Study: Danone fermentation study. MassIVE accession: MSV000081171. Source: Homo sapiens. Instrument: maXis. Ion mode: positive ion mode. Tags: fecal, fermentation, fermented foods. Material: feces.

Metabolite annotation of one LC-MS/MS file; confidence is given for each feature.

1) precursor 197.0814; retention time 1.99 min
93.068|2
95.085|3 "C7H11+"
102.949|3
105.033|13 "C7H5O+ (C3H8O3 lost)"
111.080|3 "C7H11O+ (C3H2O3 lost)"
120.097|4
123.044|4 "C7H7O2+ (C3H6O2 lost)"
124.877|3
125.060|28 "C7H9O2+ (C3H4O2 lost)"
126.061|2
126.976|2
127.103|3
139.079|4
141.051|4
149.057|3
151.040|72 "C8H7O3+ (C2H6O lost)"
151.080|2
151.096|4
152.040|5
153.102|3
177.044|4
179.007|3
179.070|27 "C10H11O3+ (H2O lost)"
179.101|3
180.074|3
181.095|4
192.982|2
197.081|100 "C10H13O4+ (precursor)"
Interpretation: Likely formula C10H12O4 ([M+H]+, ion C10H13O4+). Confidence 0.92.
Chance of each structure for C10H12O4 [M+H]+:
- beta-Hydroxypropiovanillone, COc1cc(C(=O)CCO)ccc1O 0.34
- Ethyl vanillate, CCOC(=O)c1ccc(O)c(OC)c1 0.07
- 2,4'-dihydroxy-3'-methoxypropiophenone, COc1cc(C(=O)C(C)O)ccc1O 0.03
- something else 0.56

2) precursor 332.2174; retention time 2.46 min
86.096|15 "C5H12N+"
128.106|3
132.101|5 "C6H14NO2+"
149.060|100 "C9H9O2+"
150.062|9
173.129|34 "C8H17N2O2+"
174.133|5
201.125|21
330.201|6
332.220|8 "C15H30N3O5+ (precursor)"
Interpretation: Likely formula C15H29N3O5 ([M+H]+, ion C15H30N3O5+). Confidence 0.94.
Chance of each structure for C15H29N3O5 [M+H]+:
- Ser-Leu-Leu, CC(C)CC(NC(=O)C(CC(C)C)NC(=O)C(N)CO)C(=O)O 0.15
- Ser-Ile-Leu, CCC(C)C(NC(=O)C(N)CO)C(=O)NC(CC(C)C)C(=O)O 0.05
- Ser-Leu-Ile, CCC(C)C(NC(=O)C(CC(C)C)NC(=O)C(N)CO)C(=O)O 0.04
- Ser-Ile-Ile, CCC(C)C(NC(=O)C(NC(=O)C(N)CO)C(C)CC)C(=O)O 0.04
- something else 0.72

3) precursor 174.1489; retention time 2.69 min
97.987|4
105.071|4
115.042|3
117.033|4
127.079|3
128.105|5
128.143|100 "C8H18N+ (CH2O2 lost)"
129.089|4
129.144|6
132.034|4
133.056|4
140.064|3
149.960|3
150.011|12
151.020|4
151.043|4
151.061|5
152.059|4
153.962|3
154.966|4
156.097|4
157.088|3
161.034|5
161.068|5
162.992|5
174.147|35 "C9H20NO2+ (precursor)"
Interpretation: Likely formula C9H19NO2 ([M+H]+, ion C9H20NO2+). Confidence 0.92.

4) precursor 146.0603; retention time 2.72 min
84.080|5
91.053|5
117.048|4
118.065|92 "C8H8N+ (CO lost)"
119.071|14
122.019|6
135.047|5
146.059|100 "C9H8NO+ (precursor)"
Interpretation: The ion is C9H8NO+. Likely class: Indoles and derivatives. Confidence 1.00.

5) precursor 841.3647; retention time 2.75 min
249.113|100 "C14H17O4+"
250.116|11
267.123|36 "C14H19O5+"
268.126|5
Interpretation: The ion is C44H57O16+. Confidence 0.94.
Chance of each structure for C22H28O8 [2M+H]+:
- Lyoniresinol, COc1cc(C2c3c(cc(OC)c(O)c3OC)CC(CO)C2CO)cc(OC)c1O 0.30
- COc1cc(C2c3c(cc(OC)c(OC)c3O)CC(CO)C2CO)cc(OC)c1O 0.11
- something else 0.59

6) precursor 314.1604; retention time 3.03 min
83.088|4
105.033|6 "C7H5O+"
126.091|21 "C7H12NO+"
149.060|100 "C9H9O2+"
150.064|7
196.133|4 "C11H18NO2+"
296.150|6 "C15H22NO5+ (H2O lost)"
314.161|14 "C15H24NO6+ (precursor)"
Interpretation: Ion formula probably C15H24NO6+. Confidence 0.78.

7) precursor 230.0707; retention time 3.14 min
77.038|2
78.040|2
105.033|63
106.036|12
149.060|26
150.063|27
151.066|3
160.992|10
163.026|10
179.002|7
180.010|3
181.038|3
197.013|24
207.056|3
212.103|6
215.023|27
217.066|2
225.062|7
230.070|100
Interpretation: Unknown.

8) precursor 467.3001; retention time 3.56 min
113.096|18 "C7H13O+"
121.101|16 "C9H13+"
157.104|17
159.113|26
169.101|18 "C13H13+"
171.121|32
173.132|30 "C13H17+"
185.097|23
185.137|17
187.148|22 "C14H19+"
188.156|17 "C14H20+•"
213.131|16
229.122|22 "C15H17O2+"
233.153|19 "C15H21O2+"
243.140|20
245.117|17 "C15H17O3+"
247.176|15
301.252|51 "C21H33O+"
302.256|15
303.160|21
313.217|34
327.228|19
331.226|20 "C21H31O3+"
355.227|39 "C23H31O3+"
361.273|88 "C23H37O3+"
362.276|28
371.256|31 "C24H35O3+ (C2H8O4 lost)"
373.236|44 "C23H33O4+ (C3H10O3 lost)"
389.270|32 "C24H37O4+ (C2H6O3 lost)"
391.247|47 "C23H35O5+ (C3H8O2 lost)"
413.267|19 "C26H37O4+ (3 H2O lost)"
431.279|46 "C26H39O5+ (2 H2O lost)"
432.277|23
449.289|18 "C26H41O6+ (H2O lost)"
465.252|20
467.299|100 "C26H43O7+ (precursor)"
Interpretation: The ion is C26H43O7+. Confidence 0.93.

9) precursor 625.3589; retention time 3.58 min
180.104|10
211.125|7
245.127|5
271.144|7 "C16H19N2O2+"
283.145|4 "C17H19N2O2+"
285.159|18 "C17H21N2O2+"
289.156|4
301.154|16 "C17H21N2O3+"
303.169|6 "C17H23N2O3+"
329.150|8 "C18H21N2O4+"
343.164|15 "C19H23N2O4+"
344.173|46 "C19H24N2O4+•"
345.177|12
408.228|4 "C24H30N3O3+"
466.228|4
467.240|4
468.249|100 "C26H34N3O5+"
469.254|36
470.250|5
593.335|90 "C33H45N4O6+ (CH4O lost)"
594.336|34
595.339|7
622.025|5
623.308|4
625.357|60 "C34H49N4O7+ (precursor)"
Interpretation: Likely formula C34H48N4O7 ([M+H]+, ion C34H49N4O7+). Confidence 0.92.

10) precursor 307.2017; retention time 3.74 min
122.096|42 "C8H12N+"
126.091|9 "C7H12NO+"
164.107|13 "C10H14NO+"
182.117|100 "C10H16NO2+"
183.120|9
247.181|28 "C15H23N2O+ (C2H4O2 lost)"
248.185|4
289.189|6
307.203|78 "C17H27N2O3+ (precursor)"
Interpretation: Ion formula probably C17H27N2O3+. Confidence 0.51.

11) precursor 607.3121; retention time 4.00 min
126.093|4
180.102|100 "C10H14NO2+"
181.105|7
253.131|3
262.111|3
299.140|6 "C17H19N2O3+"
301.153|18 "C14H23NO6+•"
303.173|7
305.153|10 "C21H21O2+"
305.186|16 "C17H25N2O3+"
333.184|5 "C23H25O2+"
346.193|7
348.207|3
365.137|10
366.136|4
406.217|5
407.215|6
421.234|5 "C22H33N2O6+"
464.220|19 "C31H30NO3+"
465.223|11
466.240|4
589.303|34 "C33H41N4O6+ (H2O lost)"
590.303|12
607.310|12 "C33H43N4O7+ (precursor)"
Interpretation: Likely formula C33H42N4O7 ([M+H]+, ion C33H43N4O7+). Likely class: Tetrapyrroles and derivatives. Confidence 0.93.

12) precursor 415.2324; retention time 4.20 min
83.086|7 "C6H11+"
93.068|3
97.102|21 "C7H13+"
107.085|9 "C8H11+"
109.102|5 "C8H13+"
117.073|3
123.085|2
125.096|40 "C8H13O+"
126.099|6
137.093|3
153.095|4
161.137|3
171.102|15 "C9H15O3+"
176.068|3
184.095|3
189.111|23 "C9H17O4+"
195.142|3
202.124|3
225.165|3 "C17H21+"
227.127|34 "C12H19O4+"
228.130|7
230.117|4
237.139|2
243.177|3
245.128|3
254.103|3
277.231|3
291.104|4
294.152|3
314.148|3
333.176|3
336.664|3
356.385|4
396.317|4
413.301|4
415.234|100 "C21H35O8+ (precursor)"
Interpretation: The ion is C21H35O8+. Confidence 0.96.

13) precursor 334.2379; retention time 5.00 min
86.096|10 "C5H12N+"
105.034|5 "C7H5O+"
123.046|10
149.060|100 "C9H9O2+"
150.063|8
154.122|3
334.239|64 "C20H32NO3+ (precursor)"
Interpretation: The ion is C20H32NO3+. Confidence 0.98.

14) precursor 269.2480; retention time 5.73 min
79.053|33
81.068|41
83.085|30 "C6H11+"
85.063|10
87.043|81 "C4H7O2+"
93.069|23 "C7H9+"
95.086|40 "C7H11+"
96.090|7
97.062|14
101.061|24 "C5H9O2+"
107.084|17
108.092|18
109.100|42 "C8H13+"
111.079|10
111.115|18
121.101|50 "C9H13+"
123.117|32 "C9H15+"
124.120|11
127.103|9
135.117|52 "C10H15+"
149.129|16
151.146|10
163.150|15
178.128|7
191.181|10
199.117|8
219.043|7
223.204|18
224.217|7
225.217|7
233.227|65 "C17H29+ (2 H2O lost)"
234.227|8
235.213|7
239.149|12
251.247|15
269.249|100 "C17H33O2+ (precursor)"
Interpretation: The ion is C17H33O2+. Confidence 1.00.

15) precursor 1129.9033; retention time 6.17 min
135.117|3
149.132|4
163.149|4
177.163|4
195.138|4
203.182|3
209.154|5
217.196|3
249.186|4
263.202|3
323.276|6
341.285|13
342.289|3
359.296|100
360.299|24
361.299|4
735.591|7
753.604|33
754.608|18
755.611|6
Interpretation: Unknown.

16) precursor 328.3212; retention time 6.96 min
83.085|4 "C6H11+"
85.101|8 "C6H13+"
86.096|15 "C5H12N+"
89.062|5
95.085|4 "C7H11+"
98.060|3 "C5H8NO+"
104.108|45 "C5H14NO+"
105.110|4
109.101|6 "C8H13+"
119.089|6
124.122|4
125.095|4 "C8H13O+"
137.094|4
142.170|4
149.090|4
155.143|8 "C10H19O+"
156.986|5
171.091|4
174.991|4
177.156|4
207.175|3
230.126|4
231.029|3
242.251|3
243.161|5
265.217|4
265.255|4
269.109|6
280.239|7
286.288|5
293.194|4
315.898|4
326.196|5
326.265|8
326.696|4
328.322|100 "C20H42NO2+ (precursor)"
Interpretation: The ion is C20H42NO2+. Confidence 0.98.

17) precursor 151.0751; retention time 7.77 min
95.085|3 "C7H11+ (C2O2 lost)"
123.081|13 "C8H11O+ (CO lost)"
141.093|3
151.076|100 "C9H11O2+ (precursor)"
Interpretation: The ion is C9H11O2+. Confidence 1.00.
